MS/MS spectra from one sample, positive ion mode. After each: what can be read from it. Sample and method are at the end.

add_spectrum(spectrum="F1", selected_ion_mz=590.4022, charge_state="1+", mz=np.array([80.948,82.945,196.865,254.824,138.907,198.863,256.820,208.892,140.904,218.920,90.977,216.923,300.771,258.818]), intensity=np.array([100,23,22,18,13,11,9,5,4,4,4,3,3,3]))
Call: Unknown. tR 17 s.

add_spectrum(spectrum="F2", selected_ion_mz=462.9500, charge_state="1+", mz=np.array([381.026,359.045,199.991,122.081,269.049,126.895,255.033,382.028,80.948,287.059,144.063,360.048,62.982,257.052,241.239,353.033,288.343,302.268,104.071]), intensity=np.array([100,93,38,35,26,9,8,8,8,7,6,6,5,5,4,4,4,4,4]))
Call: No confident match or formula. tR 20 s.

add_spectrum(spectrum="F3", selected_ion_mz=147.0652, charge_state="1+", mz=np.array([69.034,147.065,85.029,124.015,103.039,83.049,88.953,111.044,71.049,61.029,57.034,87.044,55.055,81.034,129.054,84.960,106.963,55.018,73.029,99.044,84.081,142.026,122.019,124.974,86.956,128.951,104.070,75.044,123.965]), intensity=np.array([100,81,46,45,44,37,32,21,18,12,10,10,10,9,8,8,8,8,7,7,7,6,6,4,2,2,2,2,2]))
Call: The ion is C6H11O4+. Possibly formed in the source. tR 35 s.
Peak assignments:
  55.018 C3H3O+ loss of C3H8O3
  55.055 C4H7+ loss of C2H4O4
  57.034 C3H5O+ loss of C3H6O3
  61.029 C2H5O2+ loss of C4H6O2
  69.034 C4H5O+ loss of C2H6O3
  71.049 C4H7O+ loss of C2H4O3
  73.029 C3H5O2+ loss of C3H6O2
  81.034 C5H5O+ loss of CH6O3
  83.049 C5H7O+ loss of CH2O2 + H2O
  85.029 C4H5O2+ loss of C2H6O2
  87.044 C4H7O2+ loss of C2H4O2
  99.044 C5H7O2+ loss of CH4O2
  103.039 C4H7O3+ loss of C2H4O
  111.044 C6H7O2+ loss of 2 H2O
  129.054 C6H9O3+ loss of H2O
  147.065 C6H11O4+ precursor

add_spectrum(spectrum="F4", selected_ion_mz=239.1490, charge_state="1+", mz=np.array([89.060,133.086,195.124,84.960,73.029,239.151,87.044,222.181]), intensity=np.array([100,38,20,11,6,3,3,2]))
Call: The ion is C10H23O6+. Possibly formed in the source. tR 35 s.
Peak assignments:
  73.029 C3H5O2+ loss of C7H18O4
  89.060 C4H9O2+ loss of C6H14O4
  133.086 C6H13O3+ loss of C4H10O3
  239.151 C10H23O6+ precursor

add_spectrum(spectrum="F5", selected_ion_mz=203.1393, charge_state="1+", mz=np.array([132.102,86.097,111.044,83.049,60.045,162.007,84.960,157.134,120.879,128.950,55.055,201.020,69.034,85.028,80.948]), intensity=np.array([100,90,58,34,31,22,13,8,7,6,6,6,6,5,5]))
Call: Likely formula C9H18N2O3 ([M+H]+, ion C9H19N2O3+). tR 37 s.
Chance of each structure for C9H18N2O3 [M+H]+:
  Ala-Ile, CCC(C)C(NC(=O)C(C)N)C(=O)O, p=30%
  Ala-Leu, CC(C)CC(NC(=O)C(C)N)C(=O)O, p=26%
  none of these, p=44%
Peak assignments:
  55.055 C4H7+ loss of C5H12N2O3
  60.045 C2H6NO+ loss of C7H13NO2
  69.034 C4H5O+ loss of C5H14N2O2
  83.049 C5H7O+ loss of C4H12N2O2
  85.028 C4H5O2+ loss of C5H14N2O
  86.097 C5H12N+ loss of C4H7NO3
  111.044 C6H7O2+ loss of C3H12N2O
  132.102 C6H14NO2+ loss of C3H5NO
  157.134 C8H17N2O+ loss of CH2O2

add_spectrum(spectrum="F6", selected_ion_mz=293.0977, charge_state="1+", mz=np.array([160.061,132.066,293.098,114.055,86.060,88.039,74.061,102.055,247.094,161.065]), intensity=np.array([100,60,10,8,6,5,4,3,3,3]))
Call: [M+H]+, C10H16N2O8, O=C(O)CN(CCN(CC(=O)O)CC(=O)O)CC(=O)O, EDTA [level 2]. tR 42 s.
Peak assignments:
  74.061 C3H8NO+
  86.060 C4H8NO+
  88.039 C3H6NO2+
  102.055 C4H8NO2+ loss of C6H9NO6
  114.055 C5H8NO2+ loss of C5H9NO6
  132.066 C5H10NO3+ loss of C5H7NO5
  160.061 C6H10NO4+ loss of C4H7NO4
  293.098 C10H17N2O8+ precursor

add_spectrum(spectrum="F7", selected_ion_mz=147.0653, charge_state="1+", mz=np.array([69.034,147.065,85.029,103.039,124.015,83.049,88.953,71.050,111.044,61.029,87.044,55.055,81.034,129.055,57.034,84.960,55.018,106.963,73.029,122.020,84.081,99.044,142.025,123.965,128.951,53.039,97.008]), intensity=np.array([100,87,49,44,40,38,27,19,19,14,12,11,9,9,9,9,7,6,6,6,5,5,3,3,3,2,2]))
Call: The ion is C6H11O4+. Possibly formed in the source. tR 45 s.
Peak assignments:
  55.018 C3H3O+ loss of C3H8O3
  55.055 C4H7+ loss of C2H4O4
  57.034 C3H5O+ loss of C3H6O3
  61.029 C2H5O2+ loss of C4H6O2
  69.034 C4H5O+ loss of C2H6O3
  71.050 C4H7O+ loss of C2H4O3
  73.029 C3H5O2+ loss of C3H6O2
  81.034 C5H5O+ loss of CH6O3
  83.049 C5H7O+ loss of CH2O2 + H2O
  85.029 C4H5O2+ loss of C2H6O2
  87.044 C4H7O2+ loss of C2H4O2
  99.044 C5H7O2+ loss of CH4O2
  103.039 C4H7O3+ loss of C2H4O
  111.044 C6H7O2+ loss of 2 H2O
  129.055 C6H9O3+ loss of H2O
  147.065 C6H11O4+ precursor

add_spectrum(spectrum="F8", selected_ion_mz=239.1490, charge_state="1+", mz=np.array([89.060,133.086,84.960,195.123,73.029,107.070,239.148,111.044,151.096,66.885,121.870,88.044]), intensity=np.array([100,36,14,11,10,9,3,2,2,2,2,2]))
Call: The ion is C10H23O6+. tR 46 s.
Peak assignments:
  73.029 C3H5O2+ loss of C7H18O4
  89.060 C4H9O2+ loss of C6H14O4
  107.070 C4H11O3+ loss of C6H12O3
  133.086 C6H13O3+ loss of C4H10O3
  195.123 C8H19O5+ loss of C2H4O
  239.148 C10H23O6+ precursor

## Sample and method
Source given for the study: environmental samples
Acquired on: Q Exactive
Preparation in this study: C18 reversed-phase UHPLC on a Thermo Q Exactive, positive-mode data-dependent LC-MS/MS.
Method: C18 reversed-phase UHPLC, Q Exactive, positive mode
Project: EMP 500 Metabolomics
Tags: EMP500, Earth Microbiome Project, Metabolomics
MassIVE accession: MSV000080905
